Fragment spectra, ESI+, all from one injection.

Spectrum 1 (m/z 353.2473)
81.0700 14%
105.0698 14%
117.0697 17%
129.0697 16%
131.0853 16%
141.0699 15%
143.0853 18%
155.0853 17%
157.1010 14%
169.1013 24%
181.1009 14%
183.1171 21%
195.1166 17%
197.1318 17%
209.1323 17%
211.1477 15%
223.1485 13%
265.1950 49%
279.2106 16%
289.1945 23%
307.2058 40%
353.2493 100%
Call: Ion formula C24H33O2+; adduct and structure open. Estimated probability 0.99. Observed at 436 s.
Fragment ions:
  81.0700 = C6H9+
  105.0698 = C8H9+
  117.0697 = C9H9+
  129.0697 = C10H9+
  131.0853 = C10H11+
  141.0699 = C11H9+
  143.0853 = C11H11+
  155.0853 = C12H11+ loss of C12H22O2
  157.1010 = C12H13+ loss of C12H20O2
  169.1013 = C13H13+ loss of C11H20O2
  181.1009 = C14H13+ loss of C10H20O2
  183.1171 = C14H15+ loss of C10H18O2
  195.1166 = C15H15+ loss of C9H18O2
  197.1318 = C15H17+ loss of C9H16O2
  209.1323 = C16H17+ loss of C8H16O2
  211.1477 = C16H19+ loss of C8H14O2
  223.1485 = C17H19+ loss of C7H14O2
  265.1950 = C20H25+ loss of C4H8O2
  279.2106 = C21H27+ loss of C3H6O2
  289.1945 = C22H25+ loss of C2H8O2
  307.2058 = C22H27O+ loss of C2H6O
  353.2493 = precursor

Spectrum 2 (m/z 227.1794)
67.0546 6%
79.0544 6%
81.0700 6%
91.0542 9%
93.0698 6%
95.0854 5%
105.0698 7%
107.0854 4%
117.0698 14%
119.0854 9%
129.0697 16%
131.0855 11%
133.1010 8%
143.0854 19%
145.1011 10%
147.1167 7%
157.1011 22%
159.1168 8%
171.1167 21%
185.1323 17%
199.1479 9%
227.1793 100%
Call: Ion formula C17H23+; adduct and structure open. Estimated probability 1.00. Observed at 423 s.
Fragment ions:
  67.0546 = C5H7+ loss of C12H16
  79.0544 = C6H7+ loss of C11H16
  81.0700 = C6H9+ loss of C11H14
  91.0542 = C7H7+ loss of C10H16
  93.0698 = C7H9+ loss of C10H14
  95.0854 = C7H11+ loss of C10H12
  105.0698 = C8H9+ loss of C9H14
  107.0854 = C8H11+ loss of C9H12
  117.0698 = C9H9+ loss of C8H14
  119.0854 = C9H11+ loss of C8H12
  129.0697 = C10H9+ loss of C7H14
  131.0855 = C10H11+ loss of C7H12
  133.1010 = C10H13+ loss of C7H10
  143.0854 = C11H11+ loss of C6H12
  145.1011 = C11H13+ loss of C6H10
  147.1167 = C11H15+ loss of C6H8
  157.1011 = C12H13+ loss of C5H10
  159.1168 = C12H15+ loss of C5H8
  171.1167 = C13H15+ loss of C4H8
  185.1323 = C14H17+ loss of C3H6
  199.1479 = C15H19+ loss of C2H4
  227.1793 = precursor

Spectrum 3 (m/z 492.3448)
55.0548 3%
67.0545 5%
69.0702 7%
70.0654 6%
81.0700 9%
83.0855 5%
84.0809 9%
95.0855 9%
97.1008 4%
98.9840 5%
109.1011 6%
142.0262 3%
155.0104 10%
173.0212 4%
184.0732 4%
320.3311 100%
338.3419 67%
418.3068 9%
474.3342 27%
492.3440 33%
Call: [M+H]+ of LPE O-20:2, C25H50NO6P. Estimated probability 0.93. Observed at 432 s.
Fragment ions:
  67.0545 = C5H7+
  69.0702 = C5H9+
  70.0654 = C4H8N+
  81.0700 = C6H9+
  83.0855 = C6H11+
  84.0809 = C5H10N+
  95.0855 = C7H11+
  97.1008 = C7H13+
  98.9840 = H4O4P+
  109.1011 = C8H13+
  155.0104 = C3H8O5P+
  184.0732 = C5H15NO4P+
  320.3311 = C22H42N+ loss of C3H9O6P
  338.3419 = C22H44NO+ loss of C3H7O5P
  418.3068 = C22H45NO4P+ loss of C3H6O2
  474.3342 = C25H49NO5P+ loss of H2O
  492.3440 = precursor

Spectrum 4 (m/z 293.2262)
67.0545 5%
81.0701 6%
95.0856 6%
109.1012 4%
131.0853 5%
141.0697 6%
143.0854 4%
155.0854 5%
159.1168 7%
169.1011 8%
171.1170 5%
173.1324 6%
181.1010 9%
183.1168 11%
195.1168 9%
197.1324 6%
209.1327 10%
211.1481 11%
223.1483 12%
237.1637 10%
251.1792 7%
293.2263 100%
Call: Ion formula C22H29+; adduct and structure open. This ion alone may not settle the call. Estimated probability 0.97. Observed at 436 s.
Fragment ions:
  67.0545 = C5H7+
  81.0701 = C6H9+
  95.0856 = C7H11+ loss of C15H18
  109.1012 = C8H13+ loss of C14H16
  131.0853 = C10H11+ loss of C12H18
  141.0697 = C11H9+ loss of C11H20
  143.0854 = C11H11+ loss of C11H18
  155.0854 = C12H11+ loss of C10H18
  159.1168 = C12H15+ loss of C10H14
  169.1011 = C13H13+ loss of C9H16
  171.1170 = C13H15+ loss of C9H14
  173.1324 = C13H17+ loss of C9H12
  181.1010 = C14H13+ loss of C8H16
  183.1168 = C14H15+ loss of C8H14
  195.1168 = C15H15+ loss of C7H14
  197.1324 = C15H17+ loss of C7H12
  209.1327 = C16H17+ loss of C6H12
  211.1481 = C16H19+ loss of C6H10
  223.1483 = C17H19+ loss of C5H10
  237.1637 = C18H21+ loss of C4H8
  251.1792 = C19H23+ loss of C3H6
  293.2263 = precursor

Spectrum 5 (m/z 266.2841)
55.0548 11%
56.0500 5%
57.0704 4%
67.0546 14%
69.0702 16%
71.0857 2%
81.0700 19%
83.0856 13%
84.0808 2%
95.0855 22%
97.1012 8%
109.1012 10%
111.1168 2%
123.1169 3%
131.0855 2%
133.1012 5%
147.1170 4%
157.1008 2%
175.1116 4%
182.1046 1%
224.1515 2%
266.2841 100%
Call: Ion formula C18H36N+; adduct and structure open. Estimated probability 1.00. Observed at 440 s.
Fragment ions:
  55.0548 = C4H7+
  56.0500 = C3H6N+
  57.0704 = C4H9+
  67.0546 = C5H7+ loss of C13H29N
  69.0702 = C5H9+ loss of C13H27N
  71.0857 = C5H11+ loss of C13H25N
  81.0700 = C6H9+ loss of C12H27N
  83.0856 = C6H11+ loss of C12H25N
  84.0808 = C5H10N+ loss of C13H26
  95.0855 = C7H11+ loss of C11H25N
  97.1012 = C7H13+ loss of C11H23N
  109.1012 = C8H13+ loss of C10H23N
  111.1168 = C8H15+ loss of C10H21N
  123.1169 = C9H15+ loss of C9H21N
  266.2841 = precursor

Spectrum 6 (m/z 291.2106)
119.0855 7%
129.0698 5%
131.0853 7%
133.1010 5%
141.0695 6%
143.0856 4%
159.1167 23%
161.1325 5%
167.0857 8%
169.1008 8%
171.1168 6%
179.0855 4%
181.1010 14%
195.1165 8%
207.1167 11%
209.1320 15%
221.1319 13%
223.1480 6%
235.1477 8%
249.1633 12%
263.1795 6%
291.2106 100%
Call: Best ion formula, uncertain: C22H27+. Estimated probability 0.78. Observed at 444 s.
Fragment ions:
  119.0855 = C9H11+ loss of C13H16
  129.0698 = C10H9+ loss of C12H18
  131.0853 = C10H11+ loss of C12H16
  133.1010 = C10H13+ loss of C12H14
  141.0695 = C11H9+ loss of C11H18
  143.0856 = C11H11+ loss of C11H16
  159.1167 = C12H15+ loss of C10H12
  161.1325 = C12H17+ loss of C10H10
  167.0857 = C13H11+ loss of C9H16
  169.1008 = C13H13+ loss of C9H14
  171.1168 = C13H15+ loss of C9H12
  179.0855 = C14H11+ loss of C8H16
  181.1010 = C14H13+ loss of C8H14
  195.1165 = C15H15+ loss of C7H12
  207.1167 = C16H15+ loss of C6H12
  209.1320 = C16H17+ loss of C6H10
  221.1319 = C17H17+ loss of C5H10
  223.1480 = C17H19+ loss of C5H8
  235.1477 = C18H19+ loss of C4H8
  249.1633 = C19H21+ loss of C3H6
  263.1795 = C20H23+ loss of C2H4
  291.2106 = precursor

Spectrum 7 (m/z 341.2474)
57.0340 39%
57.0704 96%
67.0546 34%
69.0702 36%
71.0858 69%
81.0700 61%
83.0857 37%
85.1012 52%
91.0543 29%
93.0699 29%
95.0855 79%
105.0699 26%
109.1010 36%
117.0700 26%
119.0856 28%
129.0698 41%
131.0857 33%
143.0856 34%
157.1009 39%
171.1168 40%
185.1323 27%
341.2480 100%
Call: Best ion formula, uncertain: C23H33O2+. Estimated probability 0.57. Observed at 420 s.
Fragment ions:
  57.0340 = C3H5O+
  57.0704 = C4H9+
  67.0546 = C5H7+
  69.0702 = C5H9+
  71.0858 = C5H11+
  81.0700 = C6H9+
  83.0857 = C6H11+
  85.1012 = C6H13+
  91.0543 = C7H7+
  93.0699 = C7H9+
  95.0855 = C7H11+
  105.0699 = C8H9+
  109.1010 = C8H13+
  117.0700 = C9H9+
  119.0856 = C9H11+
  129.0698 = C10H9+
  131.0857 = C10H11+
  143.0856 = C11H11+ loss of C12H22O2
  157.1009 = C12H13+ loss of C11H20O2
  171.1168 = C13H15+ loss of C10H18O2
  185.1323 = C14H17+ loss of C9H16O2
  341.2480 = precursor

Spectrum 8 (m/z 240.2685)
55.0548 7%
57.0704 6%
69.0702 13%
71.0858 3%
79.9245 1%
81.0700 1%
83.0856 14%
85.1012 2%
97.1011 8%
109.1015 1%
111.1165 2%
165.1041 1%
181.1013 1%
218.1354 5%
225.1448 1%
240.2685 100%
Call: Ion formula C16H34N+; adduct and structure open. Estimated probability 1.00. Observed at 427 s.
Fragment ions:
  55.0548 = C4H7+ loss of C12H27N
  57.0704 = C4H9+ loss of C12H25N
  69.0702 = C5H9+ loss of C11H25N
  71.0858 = C5H11+ loss of C11H23N
  81.0700 = C6H9+ loss of C10H25N
  83.0856 = C6H11+ loss of C10H23N
  85.1012 = C6H13+ loss of C10H21N
  97.1011 = C7H13+ loss of C9H21N
  109.1015 = C8H13+ loss of C8H21N
  111.1165 = C8H15+ loss of C8H19N
  240.2685 = precursor

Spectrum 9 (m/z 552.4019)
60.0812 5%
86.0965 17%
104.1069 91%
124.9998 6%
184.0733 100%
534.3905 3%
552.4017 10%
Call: Lipid: LPC 20:0 (C28H58NO7P, [M+H]+). The spectrum gives chain length, not branching or attachment site. Observed at 428 s.
Fragment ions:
  60.0812 = C3H10N+
  86.0965 = C5H12N+
  104.1069 = C5H14NO+
  124.9998 = C2H6O4P+
  184.0733 = C5H15NO4P+
  552.4017 = precursor

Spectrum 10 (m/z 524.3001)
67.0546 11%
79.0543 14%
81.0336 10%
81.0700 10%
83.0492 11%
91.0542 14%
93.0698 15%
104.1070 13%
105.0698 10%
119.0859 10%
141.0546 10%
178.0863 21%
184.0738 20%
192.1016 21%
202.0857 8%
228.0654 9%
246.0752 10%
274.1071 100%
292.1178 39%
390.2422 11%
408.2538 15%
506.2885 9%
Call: Best ion formula, uncertain: C31H42NO6+. Estimated probability 0.75. Observed at 442 s.
Fragment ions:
  67.0546 = C5H7+
  79.0543 = C6H7+
  81.0336 = C5H5O+
  81.0700 = C6H9+
  83.0492 = C5H7O+
  91.0542 = C7H7+
  93.0698 = C7H9+
  104.1070 = C5H14NO+
  105.0698 = C8H9+
  119.0859 = C9H11+
  141.0546 = C7H9O3+
  178.0863 = C10H12NO2+
  184.0738 = C9H12O4+•
  192.1016 = C11H14NO2+
  202.0857 = C12H12NO2+
  228.0654 = C13H10NO3+
  246.0752 = C13H12NO4+
  274.1071 = C15H16NO4+
  292.1178 = C15H18NO5+
  390.2422 = C26H32NO2+ loss of C5H10O4
  408.2538 = C26H34NO3+ loss of C5H8O3
  506.2885 = C31H40NO5+ loss of H2O

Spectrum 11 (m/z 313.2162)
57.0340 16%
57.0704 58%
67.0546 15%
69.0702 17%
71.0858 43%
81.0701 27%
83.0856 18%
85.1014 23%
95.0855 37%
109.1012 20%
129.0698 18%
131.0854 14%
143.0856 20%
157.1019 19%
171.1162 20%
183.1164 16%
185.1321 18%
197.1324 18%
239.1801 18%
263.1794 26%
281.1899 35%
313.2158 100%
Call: Ion formula C21H29O2+; adduct and structure open. Estimated probability 0.99. Observed at 431 s.
Fragment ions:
  57.0340 = C3H5O+
  57.0704 = C4H9+
  67.0546 = C5H7+
  69.0702 = C5H9+
  71.0858 = C5H11+
  81.0701 = C6H9+
  83.0856 = C6H11+
  85.1014 = C6H13+
  95.0855 = C7H11+
  109.1012 = C8H13+
  129.0698 = C10H9+ loss of C11H20O2
  131.0854 = C10H11+ loss of C11H18O2
  143.0856 = C11H11+ loss of C10H18O2
  157.1019 = C12H13+ loss of C9H16O2
  171.1162 = C13H15+ loss of C8H14O2
  183.1164 = C14H15+ loss of C7H14O2
  185.1321 = C14H17+ loss of C7H12O2
  197.1324 = C15H17+ loss of C6H12O2
  239.1801 = C18H23+ loss of C3H6O2
  263.1794 = C20H23+ loss of CH6O2
  281.1899 = C20H25O+ loss of CH4O
  313.2158 = precursor

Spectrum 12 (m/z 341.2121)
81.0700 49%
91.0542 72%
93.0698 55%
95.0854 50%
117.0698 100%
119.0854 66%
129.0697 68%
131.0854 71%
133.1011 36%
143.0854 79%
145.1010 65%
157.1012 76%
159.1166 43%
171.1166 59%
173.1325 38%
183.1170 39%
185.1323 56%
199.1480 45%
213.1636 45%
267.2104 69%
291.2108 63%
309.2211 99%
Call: Ion formula C22H29O3+; adduct and structure open. Estimated probability 1.00. Observed at 435 s.
Structure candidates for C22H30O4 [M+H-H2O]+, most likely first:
  Canrenoic acid, CC12CCC(=O)C=C1C=CC1C2CCC2(C)C1CCC2(O)CCC(=O)O, p=15%
  none of these, p=85%
Fragment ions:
  81.0700 = C6H9+
  91.0542 = C7H7+
  93.0698 = C7H9+
  95.0854 = C7H11+
  117.0698 = C9H9+
  119.0854 = C9H11+
  129.0697 = C10H9+
  131.0854 = C10H11+
  133.1011 = C10H13+
  143.0854 = C11H11+ loss of C11H18O3
  145.1010 = C11H13+ loss of C11H16O3
  157.1012 = C12H13+ loss of C10H16O3
  159.1166 = C12H15+ loss of C10H14O3
  171.1166 = C13H15+ loss of C9H14O3
  173.1325 = C13H17+ loss of C9H12O3
  183.1170 = C14H15+ loss of C8H14O3
  185.1323 = C14H17+ loss of C8H12O3
  199.1480 = C15H19+ loss of C7H10O3
  213.1636 = C16H21+ loss of C6H8O3
  267.2104 = C20H27+ loss of C2H2O3

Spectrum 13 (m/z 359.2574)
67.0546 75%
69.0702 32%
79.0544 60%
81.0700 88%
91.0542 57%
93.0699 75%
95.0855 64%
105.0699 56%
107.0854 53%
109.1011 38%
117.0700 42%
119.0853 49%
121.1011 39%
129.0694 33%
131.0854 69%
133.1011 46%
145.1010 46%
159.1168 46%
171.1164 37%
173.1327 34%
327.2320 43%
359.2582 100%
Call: Ion formula C23H35O3+; adduct and structure open. Estimated probability 1.00. Observed at 425 s.
Fragment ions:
  67.0546 = C5H7+
  69.0702 = C5H9+
  79.0544 = C6H7+
  81.0700 = C6H9+
  91.0542 = C7H7+
  93.0699 = C7H9+
  95.0855 = C7H11+
  105.0699 = C8H9+
  107.0854 = C8H11+
  109.1011 = C8H13+
  117.0700 = C9H9+
  119.0853 = C9H11+
  121.1011 = C9H13+
  129.0694 = C10H9+
  131.0854 = C10H11+
  133.1011 = C10H13+
  145.1010 = C11H13+
  159.1168 = C12H15+
  171.1164 = C13H15+ loss of C10H20O3
  173.1327 = C13H17+ loss of C10H18O3
  327.2320 = C22H31O2+ loss of CH4O
  359.2582 = precursor

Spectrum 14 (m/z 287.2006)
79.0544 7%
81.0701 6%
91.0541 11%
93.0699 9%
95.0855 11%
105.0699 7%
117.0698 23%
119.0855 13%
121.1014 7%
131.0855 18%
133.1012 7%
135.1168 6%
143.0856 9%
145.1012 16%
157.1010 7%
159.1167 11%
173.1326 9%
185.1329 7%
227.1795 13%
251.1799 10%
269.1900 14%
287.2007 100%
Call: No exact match. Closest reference: FA 20:5;O ([M+H-H2O]+ 301.2162), shifted by -14.0157 (-CH2). Ion formula C19H27O2+. Treat the relationship as a lead only. Observed at 433 s.
Fragment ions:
  79.0544 = C6H7+
  81.0701 = C6H9+
  91.0541 = C7H7+ loss of C12H20O2
  93.0699 = C7H9+ loss of C12H18O2
  95.0855 = C7H11+ loss of C12H16O2
  105.0699 = C8H9+ loss of C11H18O2
  117.0698 = C9H9+ loss of C10H18O2
  119.0855 = C9H11+ loss of C10H16O2
  121.1014 = C9H13+ loss of C10H14O2
  131.0855 = C10H11+ loss of C9H16O2
  133.1012 = C10H13+ loss of C9H14O2
  135.1168 = C10H15+ loss of C9H12O2
  143.0856 = C11H11+ loss of C8H16O2
  145.1012 = C11H13+ loss of C8H14O2
  157.1010 = C12H13+ loss of C7H14O2
  159.1167 = C12H15+ loss of C7H12O2
  173.1326 = C13H17+ loss of C6H10O2
  185.1329 = C14H17+ loss of C5H10O2
  227.1795 = C17H23+ loss of C2H4O2
  251.1799 = C19H23+ loss of 2 H2O
  269.1900 = C19H25O+ loss of H2O
  287.2007 = precursor

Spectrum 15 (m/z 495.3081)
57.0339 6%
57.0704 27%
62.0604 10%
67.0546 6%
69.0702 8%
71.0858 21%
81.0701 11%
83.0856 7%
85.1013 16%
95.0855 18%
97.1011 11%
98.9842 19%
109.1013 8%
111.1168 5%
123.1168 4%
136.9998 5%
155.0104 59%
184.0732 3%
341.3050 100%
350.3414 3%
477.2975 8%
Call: Ion formula C24H48O8P+; adduct and structure open. Class: Glycerophospholipids. Estimated probability 0.93. Observed at 429 s.
Fragment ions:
  57.0339 = C3H5O+
  57.0704 = C4H9+
  67.0546 = C5H7+
  69.0702 = C5H9+
  71.0858 = C5H11+
  81.0701 = C6H9+
  83.0856 = C6H11+
  85.1013 = C6H13+
  95.0855 = C7H11+
  97.1011 = C7H13+
  98.9842 = H4O4P+
  109.1013 = C8H13+
  111.1168 = C8H15+
  123.1168 = C9H15+
  136.9998 = C3H6O4P+
  155.0104 = C3H8O5P+
  341.3050 = C21H41O3+ loss of C3H7O5P
  477.2975 = C24H46O7P+ loss of H2O

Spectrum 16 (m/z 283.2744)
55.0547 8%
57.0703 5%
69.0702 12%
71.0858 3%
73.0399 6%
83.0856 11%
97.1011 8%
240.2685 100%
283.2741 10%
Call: Ion C17H35N2O+, likely [M+H]+ of C17H34N2O; structure open. Estimated probability 0.82. Observed at 430 s.
Structure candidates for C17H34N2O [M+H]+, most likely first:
  [(Z)-hexadec-7-enyl]urea, CCCCCCCCC=CCCCCCCNC(N)=O, p=30%
  none of these, p=70%
Fragment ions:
  55.0547 = C4H7+
  57.0703 = C4H9+
  69.0702 = C5H9+
  73.0399 = C2H5N2O+
  83.0856 = C6H11+
  97.1011 = C7H13+ loss of C10H22N2O
  240.2685 = C16H34N+ loss of HNCO
  283.2741 = precursor

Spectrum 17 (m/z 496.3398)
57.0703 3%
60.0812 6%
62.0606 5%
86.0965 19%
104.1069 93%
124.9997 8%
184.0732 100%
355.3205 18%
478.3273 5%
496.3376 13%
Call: Ion formula C24H51NO7P+; adduct and structure open. Class: Glycerophospholipids. Estimated probability 1.00. Observed at 422 s.
Fragment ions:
  60.0812 = C3H10N+
  62.0606 = C2H8NO+
  86.0965 = C5H12N+
  104.1069 = C5H14NO+
  124.9997 = C2H6O4P+
  184.0732 = C5H15NO4P+
  355.3205 = C22H43O3+ loss of C2H8NO4P
  478.3273 = C24H49NO6P+ loss of H2O
  496.3376 = precursor

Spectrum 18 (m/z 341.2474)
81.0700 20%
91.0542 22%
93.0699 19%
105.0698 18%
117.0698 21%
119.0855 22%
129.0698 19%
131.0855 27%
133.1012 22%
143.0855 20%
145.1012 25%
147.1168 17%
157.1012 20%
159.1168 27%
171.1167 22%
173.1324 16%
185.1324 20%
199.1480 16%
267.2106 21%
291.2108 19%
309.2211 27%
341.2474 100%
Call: Ion formula C23H33O2+; adduct and structure open. Estimated probability 1.00. Observed at 442 s.
Fragment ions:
  81.0700 = C6H9+
  91.0542 = C7H7+
  93.0699 = C7H9+
  105.0698 = C8H9+
  117.0698 = C9H9+
  119.0855 = C9H11+
  129.0698 = C10H9+
  131.0855 = C10H11+
  133.1012 = C10H13+
  143.0855 = C11H11+ loss of C12H22O2
  145.1012 = C11H13+ loss of C12H20O2
  147.1168 = C11H15+ loss of C12H18O2
  157.1012 = C12H13+ loss of C11H20O2
  159.1168 = C12H15+ loss of C11H18O2
  171.1167 = C13H15+ loss of C10H18O2
  173.1324 = C13H17+ loss of C10H16O2
  185.1324 = C14H17+ loss of C9H16O2
  199.1480 = C15H19+ loss of C8H14O2
  267.2106 = C20H27+ loss of C3H6O2
  291.2108 = C22H27+ loss of CH6O2
  309.2211 = C22H29O+ loss of CH4O
  341.2474 = precursor

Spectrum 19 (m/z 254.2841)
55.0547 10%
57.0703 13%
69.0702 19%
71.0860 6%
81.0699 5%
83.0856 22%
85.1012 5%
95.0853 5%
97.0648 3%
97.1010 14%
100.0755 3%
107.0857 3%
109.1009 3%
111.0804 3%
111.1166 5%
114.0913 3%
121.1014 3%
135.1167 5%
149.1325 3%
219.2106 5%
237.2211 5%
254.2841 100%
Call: Ion formula C17H36N+; adduct and structure open. Estimated probability 1.00. Observed at 425 s.
Fragment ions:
  55.0547 = C4H7+ loss of C13H29N
  57.0703 = C4H9+ loss of C13H27N
  69.0702 = C5H9+ loss of C12H27N
  71.0860 = C5H11+ loss of C12H25N
  81.0699 = C6H9+ loss of C11H27N
  83.0856 = C6H11+ loss of C11H25N
  85.1012 = C6H13+ loss of C11H23N
  95.0853 = C7H11+ loss of C10H25N
  97.1010 = C7H13+ loss of C10H23N
  109.1009 = C8H13+ loss of C9H23N
  111.1166 = C8H15+ loss of C9H21N
  254.2841 = precursor

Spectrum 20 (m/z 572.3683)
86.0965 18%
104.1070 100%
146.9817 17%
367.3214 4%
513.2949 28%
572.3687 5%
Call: Ion C28H56NNaO7P+, likely [M+Na]+ of C28H56NO7P; structure open. Class: Glycerophospholipids. Estimated probability 0.99. Observed at 425 s.
Fragment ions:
  86.0965 = C5H12N+
  104.1070 = C5H14NO+
  146.9817 = C2H5NaO4P+
  367.3214 = C23H43O3+
  513.2949 = C25H47NaO7P+ loss of C3H9N
  572.3687 = precursor

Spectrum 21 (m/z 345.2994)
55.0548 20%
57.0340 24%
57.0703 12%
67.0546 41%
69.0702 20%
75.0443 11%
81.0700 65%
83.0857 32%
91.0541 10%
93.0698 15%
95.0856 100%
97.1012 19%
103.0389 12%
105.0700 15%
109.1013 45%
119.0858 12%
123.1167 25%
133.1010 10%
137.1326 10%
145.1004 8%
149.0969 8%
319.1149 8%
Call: Ion C20H41O4+, likely [M+H]+ of C20H40O4; structure open. Class: Glycerolipids. Estimated probability 0.94. Observed at 442 s.
Structure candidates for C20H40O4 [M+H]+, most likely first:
  3-[(Z)-2-methoxyhexadec-4-enoxy]propane-1,2-diol, CCCCCCCCCCCC=CCC(COCC(O)CO)OC, p=24%
  none of these, p=76%
Fragment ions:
  55.0548 = C4H7+
  57.0340 = C3H5O+
  57.0703 = C4H9+
  67.0546 = C5H7+
  69.0702 = C5H9+
  75.0443 = C3H7O2+
  81.0700 = C6H9+
  83.0857 = C6H11+
  91.0541 = C7H7+
  93.0698 = C7H9+
  95.0856 = C7H11+
  97.1012 = C7H13+
  103.0389 = C4H7O3+
  105.0700 = C8H9+
  109.1013 = C8H13+
  119.0858 = C9H11+
  123.1167 = C9H15+
  133.1010 = C10H13+
  137.1326 = C10H17+
  145.1004 = C11H13+
  149.0969 = C10H13O+ loss of C10H28O3

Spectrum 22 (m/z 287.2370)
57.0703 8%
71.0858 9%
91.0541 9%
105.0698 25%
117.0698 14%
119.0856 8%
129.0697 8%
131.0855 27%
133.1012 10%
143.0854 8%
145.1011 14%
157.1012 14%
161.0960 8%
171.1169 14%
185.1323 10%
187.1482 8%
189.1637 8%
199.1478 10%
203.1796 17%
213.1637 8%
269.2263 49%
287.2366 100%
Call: Ion formula C20H31O+; adduct and structure open. Estimated probability 1.00. Observed at 445 s.
Fragment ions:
  57.0703 = C4H9+
  71.0858 = C5H11+
  91.0541 = C7H7+ loss of C13H24O
  105.0698 = C8H9+ loss of C12H22O
  117.0698 = C9H9+ loss of C11H22O
  119.0856 = C9H11+ loss of C11H20O
  129.0697 = C10H9+ loss of C10H22O
  131.0855 = C10H11+ loss of C10H20O
  133.1012 = C10H13+ loss of C10H18O
  143.0854 = C11H11+ loss of C9H20O
  145.1011 = C11H13+ loss of C9H18O
  157.1012 = C12H13+ loss of C8H18O
  161.0960 = C11H13O+ loss of C9H18
  171.1169 = C13H15+ loss of C7H16O
  185.1323 = C14H17+ loss of C6H14O
  187.1482 = C14H19+ loss of C6H12O
  189.1637 = C14H21+ loss of C6H10O
  199.1478 = C15H19+ loss of C5H12O
  203.1796 = C15H23+ loss of C5H8O
  213.1637 = C16H21+ loss of C4H10O
  269.2263 = C20H29+ loss of H2O
  287.2366 = precursor

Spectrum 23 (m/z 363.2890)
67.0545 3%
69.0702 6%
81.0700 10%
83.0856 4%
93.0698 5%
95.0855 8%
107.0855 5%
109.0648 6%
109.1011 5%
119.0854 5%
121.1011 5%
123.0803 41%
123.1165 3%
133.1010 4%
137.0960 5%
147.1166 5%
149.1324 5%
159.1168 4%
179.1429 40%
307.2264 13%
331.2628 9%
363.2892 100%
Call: Ion formula C23H39O3+; adduct and structure open. Class: Fatty Acyls. Estimated probability 1.00. Observed at 438 s.
Fragment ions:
  67.0545 = C5H7+
  69.0702 = C5H9+
  81.0700 = C6H9+
  83.0856 = C6H11+
  93.0698 = C7H9+
  95.0855 = C7H11+
  107.0855 = C8H11+
  109.0648 = C7H9O+
  109.1011 = C8H13+
  119.0854 = C9H11+
  121.1011 = C9H13+
  123.0803 = C8H11O+
  123.1165 = C9H15+
  133.1010 = C10H13+
  137.0960 = C9H13O+
  147.1166 = C11H15+
  149.1324 = C11H17+
  159.1168 = C12H15+
  179.1429 = C12H19O+ loss of C11H20O2
  307.2264 = C19H31O3+ loss of C4H8
  331.2628 = C22H35O2+ loss of CH4O
  363.2892 = precursor

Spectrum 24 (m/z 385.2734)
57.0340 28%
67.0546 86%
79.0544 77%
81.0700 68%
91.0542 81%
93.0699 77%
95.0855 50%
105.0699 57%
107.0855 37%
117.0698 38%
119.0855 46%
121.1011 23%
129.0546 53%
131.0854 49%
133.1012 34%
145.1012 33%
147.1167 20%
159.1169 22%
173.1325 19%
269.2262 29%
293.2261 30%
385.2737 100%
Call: Ion formula C25H37O3+; adduct and structure open. Estimated probability 0.99. Observed at 435 s.
Fragment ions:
  57.0340 = C3H5O+
  67.0546 = C5H7+
  79.0544 = C6H7+
  81.0700 = C6H9+
  91.0542 = C7H7+
  93.0699 = C7H9+
  95.0855 = C7H11+
  105.0699 = C8H9+
  107.0855 = C8H11+
  117.0698 = C9H9+
  119.0855 = C9H11+
  121.1011 = C9H13+
  129.0546 = C6H9O3+
  131.0854 = C10H11+
  133.1012 = C10H13+
  145.1012 = C11H13+
  147.1167 = C11H15+
  159.1169 = C12H15+
  173.1325 = C13H17+
  269.2262 = C20H29+ loss of C5H8O3
  293.2261 = C22H29+ loss of C3H8O3
  385.2737 = precursor

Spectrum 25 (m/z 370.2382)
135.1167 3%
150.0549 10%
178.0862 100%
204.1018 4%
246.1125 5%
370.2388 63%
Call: Best ion formula, uncertain: C23H32NO3+. Estimated probability 0.77. Observed at 441 s.
Fragment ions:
  150.0549 = C8H8NO2+
  178.0862 = C10H12NO2+ loss of C13H20O
  204.1018 = C12H14NO2+ loss of C11H18O
  246.1125 = C14H16NO3+ loss of C9H16
  370.2388 = precursor

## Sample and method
Source given for the study: environmental samples
Mass spectrometer: Q Exactive
Method: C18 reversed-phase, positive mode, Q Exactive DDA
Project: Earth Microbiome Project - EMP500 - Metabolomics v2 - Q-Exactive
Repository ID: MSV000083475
